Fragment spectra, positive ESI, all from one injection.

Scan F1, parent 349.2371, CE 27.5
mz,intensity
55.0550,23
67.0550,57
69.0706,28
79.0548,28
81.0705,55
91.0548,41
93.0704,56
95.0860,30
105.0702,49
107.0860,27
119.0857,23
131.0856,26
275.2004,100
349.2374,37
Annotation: The ion is C21H33O4+. (p = 1.00).
Peak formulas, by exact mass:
- 55.0550 C4H7+
- 67.0550 C5H7+
- 69.0706 C5H9+
- 79.0548 C6H7+
- 81.0705 C6H9+
- 91.0548 C7H7+
- 93.0704 C7H9+
- 95.0860 C7H11+
- 105.0702 C8H9+
- 107.0860 C8H11+
- 119.0857 C9H11+
- 131.0856 C10H11+
- 275.2004 C18H27O2+ loss of C3H6O2
- 349.2374 precursor
Candidates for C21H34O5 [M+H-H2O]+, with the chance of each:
- CCC=CCC1C(=O)C=CC1CCCCCCCC(=O)OCC(O)CO 0.38
- none of these 0.62

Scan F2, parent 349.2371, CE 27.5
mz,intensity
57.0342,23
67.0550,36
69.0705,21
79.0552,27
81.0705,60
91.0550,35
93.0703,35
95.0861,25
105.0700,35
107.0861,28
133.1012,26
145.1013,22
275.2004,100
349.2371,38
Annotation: The ion is C21H33O4+. (p = 1.00).
Peak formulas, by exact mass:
- 57.0342 C3H5O+
- 67.0550 C5H7+
- 69.0705 C5H9+
- 79.0552 C6H7+
- 81.0705 C6H9+
- 91.0550 C7H7+
- 93.0703 C7H9+
- 95.0861 C7H11+
- 105.0700 C8H9+
- 107.0861 C8H11+
- 133.1012 C10H13+
- 145.1013 C11H13+
- 275.2004 C18H27O2+ loss of C3H6O2
- 349.2371 precursor
Candidates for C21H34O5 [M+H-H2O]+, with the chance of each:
- CCC=CCC1C(=O)C=CC1CCCCCCCC(=O)OCC(O)CO 0.38
- none of these 0.62

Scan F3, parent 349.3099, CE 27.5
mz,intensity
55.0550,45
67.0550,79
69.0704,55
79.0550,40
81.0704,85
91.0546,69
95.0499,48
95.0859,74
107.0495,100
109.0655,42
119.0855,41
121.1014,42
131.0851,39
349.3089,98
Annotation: The ion is C23H41O2+. (p = 0.98).
Peak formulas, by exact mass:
- 55.0550 C4H7+
- 67.0550 C5H7+
- 69.0704 C5H9+
- 79.0550 C6H7+
- 81.0704 C6H9+
- 91.0546 C7H7+
- 95.0499 C6H7O+
- 95.0859 C7H11+
- 107.0495 C7H7O+
- 109.0655 C7H9O+
- 119.0855 C9H11+
- 121.1014 C9H13+
- 131.0851 C10H11+
- 349.3089 precursor

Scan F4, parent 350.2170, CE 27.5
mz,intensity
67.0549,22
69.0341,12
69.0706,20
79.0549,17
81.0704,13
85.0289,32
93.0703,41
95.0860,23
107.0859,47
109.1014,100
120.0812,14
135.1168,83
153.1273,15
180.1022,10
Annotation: The ion is C16H32NO7+. Likely class: Prenol lipids. (p = 1.00).
Peak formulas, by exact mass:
- 67.0549 C5H7+
- 69.0341 C4H5O+
- 69.0706 C5H9+
- 79.0549 C6H7+
- 81.0704 C6H9+
- 85.0289 C4H5O2+
- 93.0703 C7H9+
- 95.0860 C7H11+
- 107.0859 C8H11+
- 109.1014 C8H13+
- 135.1168 C10H15+
- 153.1273 C10H17O+
- 180.1022 C10H14NO2+

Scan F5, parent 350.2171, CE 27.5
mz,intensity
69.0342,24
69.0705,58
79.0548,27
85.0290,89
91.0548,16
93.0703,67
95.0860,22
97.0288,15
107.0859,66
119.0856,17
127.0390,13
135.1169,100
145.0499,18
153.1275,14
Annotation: C16H32NO7+; most likely C16H28O7 as [M+NH4]+. No structure assigned. Likely class: Prenol lipids. (p = 0.99).
Peak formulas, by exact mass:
- 69.0342 C4H5O+
- 69.0705 C5H9+
- 79.0548 C6H7+
- 85.0290 C4H5O2+
- 91.0548 C7H7+
- 93.0703 C7H9+
- 95.0860 C7H11+
- 97.0288 C5H5O2+
- 107.0859 C8H11+
- 119.0856 C9H11+
- 127.0390 C6H7O3+
- 135.1169 C10H15+
- 145.0499 C6H9O4+
- 153.1275 C10H17O+

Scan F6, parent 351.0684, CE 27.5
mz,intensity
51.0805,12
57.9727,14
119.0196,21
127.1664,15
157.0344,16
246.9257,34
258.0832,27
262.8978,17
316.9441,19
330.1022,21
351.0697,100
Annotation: Unknown.

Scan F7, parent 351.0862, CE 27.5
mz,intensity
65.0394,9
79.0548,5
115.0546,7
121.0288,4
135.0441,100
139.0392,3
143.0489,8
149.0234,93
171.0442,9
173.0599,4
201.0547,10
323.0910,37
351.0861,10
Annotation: The ion is C20H15O6+. (p = 0.99).
Peak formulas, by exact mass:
- 65.0394 C5H5+
- 79.0548 C6H7+
- 115.0546 C9H7+
- 121.0288 C7H5O2+
- 135.0441 C8H7O2+
- 143.0489 C10H7O+
- 149.0234 C8H5O3+
- 171.0442 C11H7O2+
- 201.0547 C12H9O3+
- 323.0910 C19H15O5+ loss of CO
- 351.0861 precursor

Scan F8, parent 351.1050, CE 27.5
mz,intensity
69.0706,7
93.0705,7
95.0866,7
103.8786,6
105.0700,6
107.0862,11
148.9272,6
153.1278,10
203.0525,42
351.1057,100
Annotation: C15H20NaO8+; most likely C15H20O8 as [M+Na]+. No structure assigned. (p = 0.96).
Peak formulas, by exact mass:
- 69.0706 C5H9+
- 93.0705 C7H9+
- 95.0866 C7H11+
- 105.0700 C8H9+
- 107.0862 C8H11+
- 153.1278 C10H17O+
- 203.0525 C6H12NaO6+
- 351.1057 precursor

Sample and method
Organism listed for the study: Ginkgo biloba
Acquired on: Q Exactive
Data set: Reference metabolome of Ginkgo biloba, several tissues, redundant spectra removed
